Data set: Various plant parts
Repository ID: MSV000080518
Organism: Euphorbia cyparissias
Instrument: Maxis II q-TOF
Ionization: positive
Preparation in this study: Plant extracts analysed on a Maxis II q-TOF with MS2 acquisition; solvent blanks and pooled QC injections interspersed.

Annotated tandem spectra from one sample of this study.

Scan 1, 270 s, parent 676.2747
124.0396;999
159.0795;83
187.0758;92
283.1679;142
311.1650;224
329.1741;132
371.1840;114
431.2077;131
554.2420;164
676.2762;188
Likely formula C37H41NO11 ([M+H]+, ion C37H42NO11+). Likely class: Prenol lipids. Confidence 0.93.
Peak assignments: 676.2762 = precursor; 554.2420 = C30H36NO9+; 431.2077 = C24H31O7+; 371.1840 = C22H27O5+; 329.1741 = C20H25O4+; 311.1650 = C20H23O3+; 283.1679 = C19H23O2+; 187.0758 = C12H11O2+; 159.0795 = C11H11O+; 124.0396 = C6H6NO2+

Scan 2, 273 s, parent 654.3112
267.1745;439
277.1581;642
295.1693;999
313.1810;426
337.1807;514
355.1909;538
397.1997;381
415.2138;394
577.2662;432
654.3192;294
Likely formula C32H44O13 ([M+NH4]+, ion C32H48NO13+). Confidence 0.99.
Peak assignments: 577.2662 = C30H41O11+; 397.1997 = C24H29O5+; 355.1909 = C22H27O4+; 337.1807 = C22H25O3+; 313.1810 = C20H25O3+; 295.1693 = C20H23O2+; 277.1581 = C20H21O+; 267.1745 = C19H23O+

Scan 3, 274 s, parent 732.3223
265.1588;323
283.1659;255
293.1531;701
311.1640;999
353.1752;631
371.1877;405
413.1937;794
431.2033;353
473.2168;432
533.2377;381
The ion is C37H50NO14+. Confidence 1.00.
Peak assignments: 533.2377 = C28H37O10+; 431.2033 = C24H31O7+; 413.1937 = C24H29O6+; 353.1752 = C22H25O4+; 311.1640 = C20H23O3+; 293.1531 = C20H21O2+; 283.1659 = C19H23O2+; 265.1588 = C19H21O+

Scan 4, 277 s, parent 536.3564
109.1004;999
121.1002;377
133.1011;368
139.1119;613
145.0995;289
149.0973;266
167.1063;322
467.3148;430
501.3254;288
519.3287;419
The ion is C30H50NO7+. Confidence 1.00.
Peak assignments: 519.3287 = C30H47O7+; 501.3254 = C30H45O6+; 167.1063 = C10H15O2+; 149.0973 = C10H13O+; 145.0995 = C11H13+; 139.1119 = C9H15O+; 109.1004 = C8H13+

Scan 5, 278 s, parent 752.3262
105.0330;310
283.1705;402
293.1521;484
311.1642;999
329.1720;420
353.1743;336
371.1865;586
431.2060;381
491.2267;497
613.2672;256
Likely formula C40H46O13 ([M+NH4]+, ion C40H50NO13+). Confidence 0.96.
Peak assignments: 613.2672 = C33H41O11+; 491.2267 = C26H35O9+; 431.2060 = C24H31O7+; 353.1743 = C22H25O4+; 329.1720 = C20H25O4+; 311.1642 = C20H23O3+; 293.1521 = C20H21O2+; 283.1705 = C19H23O2+; 105.0330 = C7H5O+

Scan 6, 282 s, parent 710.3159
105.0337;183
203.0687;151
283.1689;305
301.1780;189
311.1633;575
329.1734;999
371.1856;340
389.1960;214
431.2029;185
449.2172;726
Likely formula C38H44O12 ([M+NH4]+, ion C38H48NO12+). Confidence 0.99.
Peak assignments: 449.2172 = C24H33O8+; 431.2029 = C24H31O7+; 389.1960 = C22H29O6+; 371.1856 = C22H27O5+; 329.1734 = C20H25O4+; 311.1633 = C20H23O3+; 301.1780 = C19H25O3+; 283.1689 = C19H23O2+; 203.0687 = C12H11O3+; 105.0337 = C7H5O+

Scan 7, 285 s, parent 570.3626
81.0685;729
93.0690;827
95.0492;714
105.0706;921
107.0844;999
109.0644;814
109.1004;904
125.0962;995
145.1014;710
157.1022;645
The ion is C30H52NO9+. Confidence 0.95.
Peak assignments: 157.1022 = C12H13+; 145.1014 = C11H13+; 125.0962 = C8H13O+; 109.1004 = C8H13+; 109.0644 = C7H9O+; 107.0844 = C8H11+; 105.0706 = C8H9+; 95.0492 = C6H7O+; 93.0690 = C7H9+; 81.0685 = C6H9+

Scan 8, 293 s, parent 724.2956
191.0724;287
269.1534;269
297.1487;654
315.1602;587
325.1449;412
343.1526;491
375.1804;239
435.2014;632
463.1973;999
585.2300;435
The ion is C38H46NO13+. Confidence 1.00.
Peak assignments: 585.2300 = C31H37O11+; 463.1973 = C24H31O9+; 375.1804 = C21H27O6+; 343.1526 = C20H23O5+; 315.1602 = C19H23O4+; 297.1487 = C19H21O3+; 269.1534 = C18H21O2+

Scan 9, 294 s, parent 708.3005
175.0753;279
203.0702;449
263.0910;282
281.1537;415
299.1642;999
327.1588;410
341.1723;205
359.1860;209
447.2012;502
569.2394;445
Likely formula C38H42O12 ([M+NH4]+, ion C38H46NO12+). Confidence 0.91.
Peak assignments: 569.2394 = C31H37O10+; 447.2012 = C24H31O8+; 359.1860 = C21H27O5+; 341.1723 = C21H25O4+; 327.1588 = C20H23O4+; 299.1642 = C19H23O3+; 281.1537 = C19H21O2+; 263.0910 = C14H15O5+; 203.0702 = C12H11O3+; 175.0753 = C11H11O2+

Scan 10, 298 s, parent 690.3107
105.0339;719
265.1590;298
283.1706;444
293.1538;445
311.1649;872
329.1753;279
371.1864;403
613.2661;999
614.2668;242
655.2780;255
Likely formula C35H44O13 ([M+NH4]+, ion C35H48NO13+). Confidence 1.00.
Peak assignments: 655.2780 = C35H43O12+; 613.2661 = C33H41O11+; 329.1753 = C20H25O4+; 311.1649 = C20H23O3+; 293.1538 = C20H21O2+; 283.1706 = C19H23O2+; 265.1590 = C19H21O+; 105.0339 = C7H5O+

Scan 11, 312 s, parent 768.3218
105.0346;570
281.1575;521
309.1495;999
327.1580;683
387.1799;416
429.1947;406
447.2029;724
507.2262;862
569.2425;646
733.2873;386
The ion is C40H50NO14+. Confidence 0.99.
Peak assignments: 733.2873 = C40H45O13+; 569.2425 = C31H37O10+; 507.2262 = C26H35O10+; 387.1799 = C22H27O6+; 327.1580 = C20H23O4+; 309.1495 = C20H21O3+; 281.1575 = C12H25O7+; 105.0346 = C7H5O+

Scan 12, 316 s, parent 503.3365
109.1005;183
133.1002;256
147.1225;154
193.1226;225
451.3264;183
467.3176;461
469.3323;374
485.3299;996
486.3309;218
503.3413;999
The ion is C30H47O6+. Confidence 0.99.
Peak assignments: 503.3413 = precursor; 485.3299 = C30H45O5+; 467.3176 = C30H43O4+; 193.1226 = C12H17O2+; 109.1005 = C8H13+

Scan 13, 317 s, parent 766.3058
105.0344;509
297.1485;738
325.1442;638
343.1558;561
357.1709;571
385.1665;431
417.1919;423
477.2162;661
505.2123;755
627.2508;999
The ion is C40H48NO14+. Confidence 0.99.
Peak assignments: 325.1442 = C20H21O4+; 297.1485 = C19H21O3+; 105.0344 = C7H5O+

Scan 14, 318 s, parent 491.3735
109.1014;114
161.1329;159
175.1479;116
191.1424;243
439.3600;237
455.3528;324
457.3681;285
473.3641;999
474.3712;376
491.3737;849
Ion formula probably C30H51O5+. Confidence 0.76.
Peak assignments: 491.3737 = precursor; 473.3641 = C30H49O4+; 455.3528 = C30H47O3+; 191.1424 = C13H19O+; 175.1479 = C13H19+; 161.1329 = C12H17+; 109.1014 = C8H13+

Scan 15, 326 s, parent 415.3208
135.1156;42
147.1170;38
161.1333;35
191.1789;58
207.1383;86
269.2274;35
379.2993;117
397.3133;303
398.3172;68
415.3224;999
The ion is C27H43O3+. Confidence 1.00.
Peak assignments: 415.3224 = precursor; 397.3133 = C27H41O2+; 379.2993 = C27H39O+; 269.2274 = C20H29+; 207.1383 = C13H19O2+; 191.1789 = C14H23+; 161.1333 = C12H17+; 147.1170 = C11H15+; 135.1156 = C10H15+

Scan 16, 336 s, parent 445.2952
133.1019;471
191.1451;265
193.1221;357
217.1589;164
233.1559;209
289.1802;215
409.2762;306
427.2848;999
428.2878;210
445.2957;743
Ion formula probably C27H41O5+. Confidence 0.86.
Peak assignments: 445.2957 = precursor; 427.2848 = C27H39O4+; 409.2762 = C27H37O3+; 289.1802 = C18H25O3+; 233.1559 = C15H21O2+; 217.1589 = C15H21O+; 193.1221 = C12H17O2+

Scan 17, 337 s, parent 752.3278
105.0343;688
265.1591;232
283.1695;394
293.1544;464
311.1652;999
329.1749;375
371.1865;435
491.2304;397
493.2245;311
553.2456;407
Likely formula C40H46O13 ([M+NH4]+, ion C40H50NO13+). Confidence 0.96.
Peak assignments: 553.2456 = C31H37O9+; 491.2304 = C26H35O9+; 329.1749 = C20H25O4+; 311.1652 = C20H23O3+; 293.1544 = C20H21O2+; 283.1695 = C19H23O2+; 265.1591 = C19H21O+; 105.0343 = C7H5O+

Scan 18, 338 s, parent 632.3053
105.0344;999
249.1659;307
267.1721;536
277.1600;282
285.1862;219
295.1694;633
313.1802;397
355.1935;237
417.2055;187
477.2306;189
Likely formula C33H42O11 ([M+NH4]+, ion C33H46NO11+). Confidence 0.92.
Peak assignments: 477.2306 = C22H37O11+; 313.1802 = C20H25O3+; 295.1694 = C20H23O2+; 285.1862 = C19H25O2+; 277.1600 = C20H21O+; 267.1721 = C19H23O+; 249.1659 = C19H21+; 105.0344 = C7H5O+

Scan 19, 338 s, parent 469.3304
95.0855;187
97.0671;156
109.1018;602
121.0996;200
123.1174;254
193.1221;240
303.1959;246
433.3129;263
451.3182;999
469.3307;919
The ion is C30H45O4+. Confidence 1.00.
Peak assignments: 469.3307 = precursor; 451.3182 = C30H43O3+; 433.3129 = C30H41O2+; 303.1959 = C19H27O3+; 193.1221 = C12H17O2+; 123.1174 = C9H15+; 109.1018 = C8H13+; 95.0855 = C7H11+

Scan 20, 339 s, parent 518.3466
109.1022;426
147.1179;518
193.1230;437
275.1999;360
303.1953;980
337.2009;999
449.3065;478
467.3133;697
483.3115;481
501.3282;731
Likely formula C30H44O6 ([M+NH4]+, ion C30H48NO6+). Confidence 0.96.
Peak assignments: 483.3115 = C30H43O5+; 337.2009 = C19H29O5+; 303.1953 = C19H27O3+; 275.1999 = C18H27O2+; 193.1230 = C12H17O2+; 147.1179 = C11H15+; 109.1022 = C8H13+

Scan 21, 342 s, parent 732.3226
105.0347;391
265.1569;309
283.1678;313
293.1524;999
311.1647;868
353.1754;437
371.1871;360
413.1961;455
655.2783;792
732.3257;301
The ion is C37H50NO14+. Confidence 1.00.
Peak assignments: 732.3257 = precursor; 655.2783 = C35H43O12+; 353.1754 = C22H25O4+; 311.1647 = C20H23O3+; 293.1524 = C20H21O2+; 283.1678 = C19H23O2+; 265.1569 = C19H21O+; 105.0347 = C7H5O+

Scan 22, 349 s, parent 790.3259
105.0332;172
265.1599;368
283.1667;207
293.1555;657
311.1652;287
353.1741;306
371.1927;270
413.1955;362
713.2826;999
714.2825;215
The ion is C39H52NO16+. Confidence 1.00.
Peak assignments: 714.2825 = C36H44NO14+; 713.2826 = C37H45O14+; 413.1955 = C24H29O6+; 371.1927 = C15H31O10+; 353.1741 = C22H25O4+; 311.1652 = C20H23O3+; 283.1667 = C19H23O2+; 265.1599 = C19H21O+; 105.0332 = C7H5O+

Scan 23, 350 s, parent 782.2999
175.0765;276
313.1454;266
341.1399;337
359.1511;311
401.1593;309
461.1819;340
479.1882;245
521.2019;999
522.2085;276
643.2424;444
The ion is C40H48NO15+. Likely class: Carboxylic acids and derivatives. Confidence 0.98.
Peak assignments: 643.2424 = C33H39O13+; 522.2085 = C29H32NO8+; 521.2019 = C26H33O11+; 401.1593 = C22H25O7+; 175.0765 = C11H11O2+

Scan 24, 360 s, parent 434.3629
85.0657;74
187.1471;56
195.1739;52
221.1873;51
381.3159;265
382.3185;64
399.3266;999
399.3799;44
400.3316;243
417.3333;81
The ion is C27H48NO3+. Confidence 0.98.
Peak assignments: 417.3333 = C27H45O3+; 399.3266 = C27H43O2+; 381.3159 = C27H41O+; 221.1873 = C15H25O+; 195.1739 = C13H23O+; 187.1471 = C14H19+; 85.0657 = C5H9O+

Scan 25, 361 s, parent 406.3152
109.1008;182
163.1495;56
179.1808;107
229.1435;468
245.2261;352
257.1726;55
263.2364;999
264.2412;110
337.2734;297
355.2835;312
Likely formula C21H40O6 ([M+NH4]+, ion C21H44NO6+). Confidence 0.98.
Peak assignments: 263.2364 = C18H31O+; 245.2261 = C18H29+; 179.1808 = C13H23+; 163.1495 = C12H19+; 109.1008 = C8H13+

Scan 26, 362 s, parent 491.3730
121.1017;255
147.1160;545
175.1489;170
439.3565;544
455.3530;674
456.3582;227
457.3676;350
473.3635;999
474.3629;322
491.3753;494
Ion formula probably C30H51O5+. Confidence 0.76.
Peak assignments: 491.3753 = precursor; 473.3635 = C30H49O4+; 455.3530 = C30H47O3+; 175.1489 = C13H19+; 147.1160 = C11H15+

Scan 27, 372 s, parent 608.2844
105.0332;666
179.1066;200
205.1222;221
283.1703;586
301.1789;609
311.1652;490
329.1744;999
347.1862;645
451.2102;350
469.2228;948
Likely formula C34H38O9 ([M+NH4]+, ion C34H42NO9+). Confidence 0.96.
Peak assignments: 469.2228 = C27H33O7+; 451.2102 = C27H31O6+; 347.1862 = C20H27O5+; 329.1744 = C20H25O4+; 311.1652 = C20H23O3+; 301.1789 = C19H25O3+; 283.1703 = C19H23O2+; 205.1222 = C13H17O2+; 179.1066 = C11H15O2+; 105.0332 = C7H5O+

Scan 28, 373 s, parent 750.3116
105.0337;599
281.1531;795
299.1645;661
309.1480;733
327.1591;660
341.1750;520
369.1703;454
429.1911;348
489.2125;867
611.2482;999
Likely formula C40H44O13 ([M+NH4]+, ion C40H48NO13+). Confidence 0.98.
Peak assignments: 611.2482 = C33H39O11+; 489.2125 = C26H33O9+; 369.1703 = C22H25O5+; 341.1750 = C21H25O4+; 327.1591 = C20H23O4+; 309.1480 = C20H21O3+; 299.1645 = C19H23O3+; 281.1531 = C19H21O2+; 105.0337 = C7H5O+

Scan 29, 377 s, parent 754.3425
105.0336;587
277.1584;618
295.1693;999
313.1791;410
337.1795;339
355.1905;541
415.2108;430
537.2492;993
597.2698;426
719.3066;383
Likely formula C40H48O13 ([M+NH4]+, ion C40H52NO13+). Confidence 0.91.
Peak assignments: 719.3066 = C40H47O12+; 597.2698 = C33H41O10+; 415.2108 = C24H31O6+; 355.1905 = C22H27O4+; 337.1795 = C22H25O3+; 313.1791 = C20H25O3+; 295.1693 = C20H23O2+; 277.1584 = C20H21O+; 105.0336 = C7H5O+

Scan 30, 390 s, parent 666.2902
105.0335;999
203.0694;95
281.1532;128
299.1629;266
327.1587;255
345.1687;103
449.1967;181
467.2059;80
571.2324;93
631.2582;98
Likely formula C36H40O11 ([M+NH4]+, ion C36H44NO11+). Likely class: Prenol lipids. Confidence 0.96.
Peak assignments: 631.2582 = C36H39O10+; 571.2324 = C34H35O8+; 467.2059 = C27H31O7+; 345.1687 = C20H25O5+; 327.1587 = C20H23O4+; 299.1629 = C19H23O3+; 281.1532 = C19H21O2+; 203.0694 = C12H11O3+; 105.0335 = C7H5O+
